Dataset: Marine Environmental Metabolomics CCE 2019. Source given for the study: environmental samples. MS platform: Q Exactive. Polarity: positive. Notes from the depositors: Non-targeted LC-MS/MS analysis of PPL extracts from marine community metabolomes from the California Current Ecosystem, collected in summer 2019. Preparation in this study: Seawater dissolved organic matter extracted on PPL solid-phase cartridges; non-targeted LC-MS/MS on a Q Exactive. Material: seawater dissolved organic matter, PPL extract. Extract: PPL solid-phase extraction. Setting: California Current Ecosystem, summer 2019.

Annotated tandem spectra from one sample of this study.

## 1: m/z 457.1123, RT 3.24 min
81.0342 17 C5H5O+
117.0549 11 C5H9O3+
243.0876 56
341.1253 13
359.1354 54 C17H19N4O5+ loss of H3PO4
396.0963 14 C16H19N3O7P+ loss of CH3NO2
414.1065 11 C16H21N3O8P+ loss of HNCO
421.0883 12
439.1011 100 C17H20N4O8P+ loss of H2O
457.1121 22 precursor
-> Level 3: C17H21N4O9P | [M+H]+ | flavin mononucleotide or isomer | OP(=O)(O)OCC(O)C(O)C(O)Cn1c2nc(=O)[nH]c(=O)c-2nc2cc(C)c(C)cc21

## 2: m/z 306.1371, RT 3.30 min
81.0705 29 C6H9+
93.0704 28 C7H9+
107.0859 35 C8H11+
121.1015 100
122.0273 34 C3H8NO2S+
123.1171 28 C9H15+
149.0962 99 C10H13O+
167.1068 70 C10H15O2+
288.1268 70 C13H22NO4S+ loss of H2O
306.1346 45 precursor
-> Ion C13H24NO5S+, likely [M+H]+ of C13H23NO5S; structure open. (p = 0.79)

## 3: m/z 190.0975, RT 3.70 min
95.0859 2 C7H11+ loss of C3HN3O
99.0446 2
109.1016 3
120.0811 19 C8H10N+ loss of C2H2N2O
137.0056 7
155.1068 5
162.0375 2
162.0910 3
172.0871 13 C10H10N3+ loss of H2O
190.0980 100 precursor
-> Ion formula C10H12N3O+; adduct and structure open. (p = 0.99)

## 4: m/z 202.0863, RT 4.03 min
125.0601 7 C7H9O2+ loss of C5H3N
135.0443 9 C8H7O2+ loss of C4H5N
142.0323 41
153.0547 12
160.0758 100 C10H10NO+ loss of C2H2O
170.0600 7 C11H8NO+ loss of CH4O
171.0653 21
174.0898 9
184.0428 11
202.0865 29 precursor
-> Ion formula C12H12NO2+; adduct and structure open. (p = 0.99)

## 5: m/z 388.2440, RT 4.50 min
84.0450 16 C4H6NO+
86.0970 49 C5H12N+
116.0709 24 C5H10NO2+
144.0656 36 C6H10NO3+
176.0918 100 C7H14NO4+
185.1649 39 C10H21N2O+
307.1170 14
325.1281 12
335.1115 13
353.1218 18
-> Ion C18H34N3O6+, likely [M+H]+ of C18H33N3O6; structure open. (p = 0.99)

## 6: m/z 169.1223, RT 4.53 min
81.0705 6 C6H9+ loss of C4H8O2
83.0861 3
109.0653 7 C7H9O+ loss of C3H8O
109.1016 67 C8H13+ loss of C2H4O2
111.0808 100 C7H11O+ loss of C3H6O
127.1119 97 C8H15O+ loss of C2H2O
169.1223 21 precursor
-> Ion formula C10H17O2+; adduct and structure open. (p = 1.00)

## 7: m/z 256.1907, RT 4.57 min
93.0704 3 C7H9+
95.0860 3 C7H11+
154.1227 6 C9H16NO+
182.0813 7
192.0655 4
196.0967 6
220.1696 8 C14H22NO+ loss of 2 H2O
224.0918 10
238.1802 46 C14H24NO2+ loss of H2O
256.1907 100 precursor
-> Ion C14H26NO3+, likely [M+H]+ of C14H25NO3; structure open. (p = 0.71)

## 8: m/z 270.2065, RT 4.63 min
93.0705 23 C7H9+
95.0497 100 C6H7O+
95.0860 14 C7H11+
101.0602 23 C5H9O2+
107.0859 23 C8H11+
118.0866 22
121.1015 13
123.0807 12 C8H11O+
167.1068 55 C10H15O2+
270.2068 23 precursor
-> Ion formula C15H28NO3+; adduct and structure open. (p = 1.00)

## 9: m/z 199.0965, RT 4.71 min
83.0862 30 C6H11+
93.0705 25 C7H9+
97.0653 100 C6H9O+
107.0860 27 C8H11+ loss of C2H4O4
109.0652 36 C7H9O+ loss of C3H6O3
111.0808 24 C7H11O+ loss of C3H4O3
121.0651 21 C8H9O+ loss of C2H6O3
139.0755 31 C8H11O2+ loss of C2H4O2
141.0548 25 C7H9O3+ loss of C3H6O
163.0755 23 C10H11O2+ loss of 2 H2O
-> Ion C10H15O4+, likely [M+H]+ of C10H14O4; structure open. (p = 0.96)

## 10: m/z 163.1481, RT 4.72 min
79.0549 12 C6H7+ loss of C6H12
81.0705 27 C6H9+ loss of C6H10
83.0862 6 C6H11+ loss of C6H8
91.0548 7 C7H7+ loss of C5H12
93.0704 35 C7H9+ loss of C5H10
95.0860 24 C7H11+ loss of C5H8
107.0859 87 C8H11+ loss of C4H8
121.1015 33
135.1169 16 C10H15+ loss of C2H4
163.1481 100 precursor
-> Ion formula C12H19+; adduct and structure open. (p = 1.00)

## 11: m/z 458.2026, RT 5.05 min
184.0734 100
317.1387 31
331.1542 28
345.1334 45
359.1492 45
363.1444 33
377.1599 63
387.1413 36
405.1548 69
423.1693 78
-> No confident match or formula.

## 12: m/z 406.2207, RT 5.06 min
89.0603 49 C4H9O2+
107.0264 47 C4H8ClO+
133.0861 38
151.0521 33 C6H12ClO2+
195.0791 24 C8H16ClO3+
311.1116 16
346.2026 17
388.1783 15
389.1949 21 C16H34ClO8+ loss of NH3
406.2222 100 precursor
-> Ion C16H37ClNO8+, likely [M+NH4]+ of C16H33ClO8; structure open. Class: Organooxygen compounds. (p = 0.93).
Possible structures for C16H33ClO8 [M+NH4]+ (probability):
OCCOCCOCCOCCOCCOCCOCCOCCCl: 0.47
other: 0.53

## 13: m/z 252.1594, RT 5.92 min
86.0607 28 C4H8NO+
93.0705 5 C7H9+
98.0606 100 C5H8NO+
99.0446 3
121.1015 4
149.0962 8 C10H13O+
234.1488 5 C14H20NO2+ loss of H2O
252.1591 21 precursor
-> Ion formula C14H22NO3+; adduct and structure open. (p = 1.00)

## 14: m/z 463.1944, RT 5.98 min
86.0970 31 C5H12N+
95.0498 7
97.0290 16
114.0917 82 C6H12NO+
115.0393 9 C5H7O3+
128.1073 12 C7H14NO+
131.0858 8 C10H11+
145.1337 94 C7H17N2O+
159.1495 7 C8H19N2O+
463.1967 100 precursor
-> Level 4: C23H25F3N4O3 | [M+H]+.

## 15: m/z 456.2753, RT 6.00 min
343.1545 7 C20H23O5+
357.1706 6 C21H25O5+ loss of C6H13N
361.1657 6
375.1432 7
375.1813 7
403.1779 10
421.1464 8
421.1945 11
438.2640 20 C27H36NO4+ loss of H2O
456.2743 100 precursor
-> Ion formula C27H38NO5+; adduct and structure open. (p = 0.91)

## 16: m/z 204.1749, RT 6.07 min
93.0704 20 C7H9+
105.0703 4 C8H9+ loss of C6H13N
107.0859 15 C8H11+ loss of C6H11N
119.0858 4 C9H11+ loss of C5H11N
122.0967 14 C8H12N+ loss of C6H10
134.0965 6 C9H12N+ loss of C5H10
135.1046 3 C9H13N+•
135.1170 10 C10H15+ loss of C4H7N
148.1121 3 C10H14N+ loss of C4H8
204.1748 100 precursor
-> Ion formula C14H22N+; adduct and structure open. (p = 0.99)

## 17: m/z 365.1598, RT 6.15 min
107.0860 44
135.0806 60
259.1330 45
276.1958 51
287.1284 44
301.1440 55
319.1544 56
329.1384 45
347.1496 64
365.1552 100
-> Unassigned.

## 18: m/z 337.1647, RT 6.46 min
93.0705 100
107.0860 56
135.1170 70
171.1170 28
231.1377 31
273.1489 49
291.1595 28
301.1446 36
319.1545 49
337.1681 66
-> Not annotated.

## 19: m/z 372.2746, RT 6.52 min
81.0705 100 C6H9+
95.0861 41 C7H11+
99.0445 23 C5H7O2+
101.0602 27 C5H9O2+
130.0865 14 C6H12NO2+
137.1326 32 C10H17+
204.1232 81 C9H18NO4+
291.1587 12
319.1536 13
337.1642 17
-> Ion formula C20H38NO5+; adduct and structure open. (p = 0.99)

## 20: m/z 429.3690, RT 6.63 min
81.0705 9 C6H9+
95.0861 11 C7H11+
107.0859 7 C8H11+
109.1016 7 C8H13+
186.1855 11 C11H24NO+
239.2119 100 C14H27N2O+
257.2224 15 C14H29N2O2+
375.3380 8 C24H43N2O+ loss of 3 H2O
393.3477 23 C24H45N2O2+ loss of 2 H2O
411.3584 21 C24H47N2O3+ loss of H2O
-> Ion formula C24H49N2O4+; adduct and structure open. (p = 0.96)

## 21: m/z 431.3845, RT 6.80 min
81.0705 13 C6H9+
95.0860 16 C7H11+
109.1016 12 C8H13+
123.1171 6 C9H15+
306.3153 9 C21H40N+
324.3260 25 C21H42NO+
377.3528 12 C24H45N2O+ loss of 3 H2O
395.3634 100 C24H47N2O2+ loss of 2 H2O
413.3738 58 C24H49N2O3+ loss of H2O
431.3844 52 precursor
-> Ion C24H51N2O4+, likely [M+H]+ of C24H50N2O4; structure open. (p = 0.96)

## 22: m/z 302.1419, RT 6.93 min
79.0549 27 C6H7+
81.0706 27 C6H9+
93.0705 75 C7H9+
107.0860 38 C8H11+
126.0222 100 C2H8NO3S+
135.1170 85 C10H15+
149.1327 41 C11H17+
177.1276 100 C12H17O+
264.2516 52
302.1415 32 precursor
-> Ion formula C14H24NO4S+; adduct and structure open. (p = 0.99)

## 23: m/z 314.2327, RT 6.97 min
81.0705 6 C6H9+
85.0291 100 C4H5O2+
95.0861 3
109.1016 5 C8H13+
111.1172 4
135.1170 5 C10H15+
144.1020 4
153.1275 19 C10H17O+
255.1592 13 C14H23O4+ loss of C3H9N
314.2346 50 precursor
-> [M+H]+ of CAR 10:1, C17H31NO4 (rule-based lipid annotation). Double-bond position and branching are not determined.

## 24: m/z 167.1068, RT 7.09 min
81.0705 15 C6H9+ loss of C4H6O2
84.9603 15
91.0548 21 C7H7+ loss of C3H8O2
93.0704 15 C7H9+ loss of C3H6O2
105.0703 9 C8H9+ loss of C2H6O2
109.0652 58 C7H9O+ loss of C3H6O
121.0651 100 C8H9O+ loss of C2H6O
121.1014 69
139.1118 9 C9H15O+ loss of CO
149.0961 76 C10H13O+ loss of H2O
-> Ion C10H15O2+, likely [M+H]+ of C10H14O2; structure open. (p = 0.75)

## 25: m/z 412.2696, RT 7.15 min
81.0706 15 C6H9+
85.0291 48 C4H5O2+
95.0861 18 C7H11+
107.0860 21 C8H11+
307.1905 39 C18H27O4+
363.1430 15
377.1580 22
377.1970 15
395.1666 15
412.2697 100 precursor
-> Level 3: CAR 15:3;O2 | C22H37NO6 | [M+H]+. Only the carbons, unsaturation and extra oxygens of the chain are known.

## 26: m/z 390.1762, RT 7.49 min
91.0548 51 C7H7+
105.0339 8 C7H5O+
109.0652 13 C7H9O+
119.0495 26 C8H7O+
137.0598 23 C8H9O2+
147.0441 32 C9H7O2+
151.0754 100 C9H11O2+
179.0704 45 C10H11O3+
197.0809 13 C10H13O4+
211.0962 9 C11H15O4+
-> Ion C17H28NO9+, likely [M+NH4]+ of C17H24O9; structure open. (p = 0.99)

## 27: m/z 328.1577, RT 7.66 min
91.0547 37 C7H7+
105.0703 40 C8H9+
119.0858 71 C9H11+
126.0221 86 C2H8NO3S+
161.1326 90 C12H17+
185.1326 59 C14H17+
203.1431 100 C14H19O+
251.1277 35 C14H19O4+ loss of C2H7NS
293.1378 38
328.1586 41 precursor
-> Ion formula C16H26NO4S+; adduct and structure open. (p = 0.95)

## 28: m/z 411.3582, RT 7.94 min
81.0705 25 C6H9+
95.0861 25 C7H11+
107.0496 14 C7H7O+
107.0860 13 C8H11+
109.1016 19 C8H13+
239.2119 29 C14H27N2O+
278.1289 30
375.3372 42 C24H43N2O+ loss of 2 H2O
393.3477 100 C24H45N2O2+ loss of H2O
411.3583 71 precursor
-> Ion formula C24H47N2O3+; adduct and structure open. (p = 0.97)

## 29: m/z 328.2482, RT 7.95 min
95.0861 35 C7H11+
99.0446 30 C5H7O2+
123.0808 27 C8H11O+
140.1071 46 C8H14NO+
141.0911 31 C8H13O2+
158.1177 89 C8H16NO2+
176.1283 46 C8H18NO3+
233.1172 30
311.1506 38
328.2499 100 precursor
-> Ion formula C18H34NO4+; adduct and structure open. (p = 0.94)

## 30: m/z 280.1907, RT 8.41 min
135.0806 22 C9H11O+
161.0962 23 C11H13O+
163.0752 16 C10H11O2+
207.1018 15 C12H15O3+ loss of C4H11N
219.0569 25
219.1380 37 C14H19O2+ loss of C2H7NO
220.0604 56
245.1537 72 C16H21O2+ loss of H2O + NH3
263.1641 100 C16H23O3+ loss of NH3
280.1912 19 precursor
-> Ion C16H26NO3+, likely [M+NH4]+ of C16H22O3; structure open. (p = 0.98)
